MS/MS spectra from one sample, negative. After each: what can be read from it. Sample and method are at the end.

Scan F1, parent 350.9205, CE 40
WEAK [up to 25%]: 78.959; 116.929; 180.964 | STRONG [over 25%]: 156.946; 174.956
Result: Not annotated. Observed at 10.6 min.

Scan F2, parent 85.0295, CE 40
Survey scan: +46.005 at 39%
WEAK [up to 25%]: 55.019 [C3H3O- loss of CH2O]; 57.034 [C3H5O- loss of CO] | STRONG [over 25%]: 85.030 [precursor]
Result: Likely formula C4H6O2 ([M-H]-, ion C4H5O2-). Estimated probability 0.99. Observed at 10.7 min.
Ranked candidates for C4H6O2 [M-H]-: Methacrylic acid, C=C(C)C(=O)O (0.09); 1,4-Butynediol, OCC#CCO (0.09); Crotonic acid, CC=CC(=O)O (0.09); buta-2,3-diene-1,2-diol, C=C=C(O)CO (0.07); Cyclopropane carboxylic acid, O=C(O)C1CC1 (0.05); not listed (0.61)

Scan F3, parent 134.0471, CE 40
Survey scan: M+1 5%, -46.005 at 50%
WEAK [up to 25%]: 59.013; 75.008; 90.924; 92.025 [C4H2N3- loss of CH2N2]; 107.036 [C4H3N4- loss of HCN]; 116.007 | STRONG [over 25%]: 134.047 [precursor]
Result: Ion formula C5H4N5-; adduct and structure open. Estimated probability 1.00. Observed at 10.7 min.

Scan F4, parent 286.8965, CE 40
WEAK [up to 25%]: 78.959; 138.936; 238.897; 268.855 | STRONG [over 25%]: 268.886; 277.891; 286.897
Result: Unassigned. Observed at 10.9 min.

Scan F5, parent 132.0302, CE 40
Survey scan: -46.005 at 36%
WEAK [up to 25%]: 59.941; 72.993 [C2HO3- loss of C2H5NO]; 98.931; 101.112; 114.020 [C4H4NO3- loss of H2O] | STRONG [over 25%]: 71.014 [C3H3O2- loss of CH3NO2]; 88.040 [C3H6NO2- loss of CO2]; 115.004 [C4H3O4- loss of NH3]; 132.030 [precursor]
Result: Ion formula C4H6NO4-; adduct and structure open. Likely class: Carboxylic acids and derivatives. Estimated probability 1.00. Observed at 10.7 min.

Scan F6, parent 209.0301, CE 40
WEAK [up to 25%]: 57.034 [C3H5O-]; 59.014 [C2H3O2-]; 72.993 [C2HO3-]; 78.959; 85.029 [C4H5O2-]; 97.044; 110.864; 129.020 [C5H5O4- loss of CH4O4]; 186.054; 195.924 | STRONG [over 25%]: 75.009 [C2H3O3-]; 87.009 [C3H3O3-]; 100.988 [C3HO4-]; 118.998 [C3H3O5- loss of C3H6O3]; 165.040 [C5H9O6- loss of CO2]
Result: Likely formula C6H10O8 ([M-H]-, ion C6H9O8-). Estimated probability 0.97. Observed at 10.6 min.
Ranked candidates for C6H10O8 [M-H]-: 2-hydroxy-2-(1,2,3-trihydroxypropyl)propanedioic acid, O=C(O)C(O)(C(=O)O)C(O)C(O)CO (0.12); Mucic acid, O=C(O)C(O)C(O)C(O)C(O)C(=O)O (0.03); not listed (0.85)

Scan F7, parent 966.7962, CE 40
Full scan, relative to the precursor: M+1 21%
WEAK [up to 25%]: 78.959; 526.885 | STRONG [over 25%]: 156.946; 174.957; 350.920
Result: Not annotated. Observed at 10.8 min.

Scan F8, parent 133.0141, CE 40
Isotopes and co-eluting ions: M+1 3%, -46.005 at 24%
WEAK [up to 25%]: 72.993 [C2HO3- loss of C2H4O2]; 73.029; 89.024 [C3H5O3- loss of CO2]; 107.036 | STRONG [over 25%]: 71.014 [C3H3O2- loss of CH2O3]; 115.004 [C4H3O4- loss of H2O]; 133.014 [precursor]
Result: Ion formula C4H5O5-; adduct and structure open. Estimated probability 1.00. Observed at 10.8 min.

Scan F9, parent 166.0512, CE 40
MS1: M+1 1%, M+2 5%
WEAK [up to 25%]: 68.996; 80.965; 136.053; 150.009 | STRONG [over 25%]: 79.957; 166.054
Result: No confident match or formula. Observed at 10.7 min.

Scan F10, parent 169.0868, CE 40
WEAK [up to 25%]: 57.034 [C3H5O-]; 78.959; 96.960; 96.970; 169.086 [precursor] | STRONG [over 25%]: 125.097 [C8H13O- loss of CO2]
Result: Likely formula C9H14O3 ([M-H]-, ion C9H13O3-). Estimated probability 0.92. Observed at 10.6 min.

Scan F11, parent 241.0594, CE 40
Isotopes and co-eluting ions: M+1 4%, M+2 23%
WEAK [up to 25%]: 96.009 [C4H2NO2-]; 155.046 [C6H7N2O3- loss of H7O3P]; 182.046; 197.154; 241.060 [precursor] | STRONG [over 25%]: 78.959 [O3P-]; 96.970 [H2O4P-]
Result: Likely formula C6H15N2O6P ([M-H]-, ion C6H14N2O6P-). Estimated probability 0.99. Observed at 10.7 min.
Ranked candidates for C6H15N2O6P [M-H]-: 5-phosphonooxy-lysine, NCC(CCC(N)C(=O)O)OP(=O)(O)O (0.08); NCCCNC(COP(=O)(O)O)C(=O)O (in silico) (0.03); not listed (0.89)

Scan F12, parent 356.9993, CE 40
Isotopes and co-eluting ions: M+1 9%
WEAK [up to 25%]: 96.960; 149.875; 174.155; 178.905; 194.900; 246.819; 258.883; 340.751 | STRONG [over 25%]: 78.959 [O3P-]; 96.969 [H2O4P-]; 259.022 [C6H12O9P- loss of H3PO4]
Result: Ion formula C6H15O13P2-; adduct and structure open. Estimated probability 0.99. Observed at 10.6 min.

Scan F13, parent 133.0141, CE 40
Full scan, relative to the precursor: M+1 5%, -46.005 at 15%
WEAK [up to 25%]: 72.993 [C2HO3- loss of C2H4O2]; 89.024 [C3H5O3- loss of CO2] | STRONG [over 25%]: 71.014 [C3H3O2- loss of CH2O3]; 115.004 [C4H3O4- loss of H2O]; 133.014 [precursor]
Result: Ion formula C4H5O5-; adduct and structure open. Likely class: Hydroxy acids and derivatives. Estimated probability 1.00. Observed at 10.6 min.

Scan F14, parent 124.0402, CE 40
WEAK [up to 25%]: 61.988; 62.964; 66.035 [C4H4N- loss of C2H2O2]; 78.959; 79.958; 80.975; 82.029 [C4H4NO- loss of C2H2O]; 94.030 [C5H4NO- loss of CH2O]; 96.045 [C5H6NO- loss of CO]; 109.017 [C5H3NO2-•] | STRONG [over 25%]: 124.040 [precursor]
Result: Ion formula C6H6NO2-; adduct and structure open. Estimated probability 0.99. Observed at 10.6 min.

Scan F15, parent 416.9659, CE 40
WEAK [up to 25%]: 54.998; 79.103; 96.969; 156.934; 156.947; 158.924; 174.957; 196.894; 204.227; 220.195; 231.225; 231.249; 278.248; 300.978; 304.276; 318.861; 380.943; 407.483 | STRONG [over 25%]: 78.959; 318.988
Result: Unassigned. Observed at 10.7 min.

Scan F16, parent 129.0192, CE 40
STRONG [over 25%]: 57.034 [C3H5O- loss of C2O3]; 59.013 [C2H3O2- loss of C3H2O2]; 85.029 [C4H5O2- loss of CO2]; 99.940; 129.020 [precursor]
Result: Ion formula C5H5O4-; adduct and structure open. Estimated probability 1.00. Observed at 10.6 min.

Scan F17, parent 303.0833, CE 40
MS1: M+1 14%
WEAK [up to 25%]: 58.030 [C2H4NO-]; 78.959; 102.056 [C4H8NO2-]; 155.046 [C6H7N2O3-]; 182.046 [C8H8NO4-]; 197.193; 206.117; 226.036 [C9H8NO6- loss of C2H7NO2]; 242.858; 278.323 | STRONG [over 25%]: 96.009 [C4H2NO2-]; 128.035 [C5H6NO3-]; 146.046 [C5H8NO4-]; 285.073 [C11H13N2O7- loss of H2O]
Result: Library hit: spaglumic acid; C11H16N2O8; [M-H]-; CC(=O)NC(CC(=O)O)C(=O)NC(CCC(=O)O)C(=O)O. Class: Organic acids and derivatives > Carboxylic acids and derivatives. Observed at 10.7 min.

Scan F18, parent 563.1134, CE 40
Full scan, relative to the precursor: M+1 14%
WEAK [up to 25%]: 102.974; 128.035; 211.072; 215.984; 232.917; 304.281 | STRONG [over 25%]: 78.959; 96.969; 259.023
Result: Unassigned. Observed at 10.7 min.

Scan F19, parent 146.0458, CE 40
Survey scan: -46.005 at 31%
WEAK [up to 25%]: 70.016; 96.940; 101.924 | STRONG [over 25%]: 102.056 [C4H8NO2- loss of CO2]; 128.035 [C5H6NO3- loss of H2O]; 146.046 [precursor]
Result: Ion formula C5H8NO4-; adduct and structure open. Likely class: Carboxylic acids and derivatives. Estimated probability 1.00. Observed at 10.7 min.

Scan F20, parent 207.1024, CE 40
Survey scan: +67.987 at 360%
WEAK [up to 25%]: 78.959; 85.066 [C5H9O-]; 91.019; 126.929; 135.030; 197.895 | STRONG [over 25%]: 93.034 [C6H5O-]; 137.024 [C7H5O3- loss of C5H10]; 207.102 [precursor]
Result: Likely formula C12H16O3 ([M-H]-, ion C12H15O3-). Likely class: Benzene and substituted derivatives. Estimated probability 1.00. Observed at 10.7 min.
Ranked candidates for C12H16O3 [M-H]-: Isoamyl salicylate, CC(C)CCOC(=O)c1ccccc1O (0.32); Amyl salicylate, CCCCCOC(=O)c1ccccc1O (0.21); 2-methylbutyl 2-hydroxybenzoate, CCC(C)COC(=O)c1ccccc1O (0.04); not listed (0.43)

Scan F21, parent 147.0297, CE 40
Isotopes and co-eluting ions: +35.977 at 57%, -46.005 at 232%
WEAK [up to 25%]: 57.034 [C3H5O- loss of C2H2O4]; 59.014 [C2H3O2- loss of C3H4O3]; 101.025 [C4H5O3- loss of CH2O2]; 103.040 [C4H7O3- loss of CO2] | STRONG [over 25%]: 61.988; 85.029 [C4H5O2- loss of CH2O3]; 87.009 [C3H3O3- loss of C2H4O2]; 129.019 [C5H5O4- loss of H2O]; 147.030 [precursor]
Result: Ion formula C5H7O5-; adduct and structure open. Likely class: Fatty Acyls. Estimated probability 1.00. Observed at 10.6 min.

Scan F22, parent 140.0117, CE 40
WEAK [up to 25%]: 113.935; 140.012 [precursor] | STRONG [over 25%]: 78.959 [O3P- loss of C2H7NO]
Result: Likely formula C2H8NO4P ([M-H]-, ion C2H7NO4P-). Likely class: Organic phosphoric acids and derivatives. Estimated probability 0.97. Observed at 10.7 min.
Ranked candidates for C2H8NO4P [M-H]-: Ethanolamine phosphate, NCCOP(=O)(O)O (0.47); [methoxy(methyl)amino]phosphonic acid, CON(C)P(=O)(O)O (0.06); aminomethoxymethylphosphonic acid, NCOCP(=O)(O)O (0.03); not listed (0.44)

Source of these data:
MS platform: Thermo Q Exactive HF-X Orbitrap
Sample: run type: pooled QC; method: data-dependent MS/MS, negative mode; material: Brain; chromatography: HILIC; SeQuant ZIC- pHILIC (150 x 2.1mm,5um)
Project: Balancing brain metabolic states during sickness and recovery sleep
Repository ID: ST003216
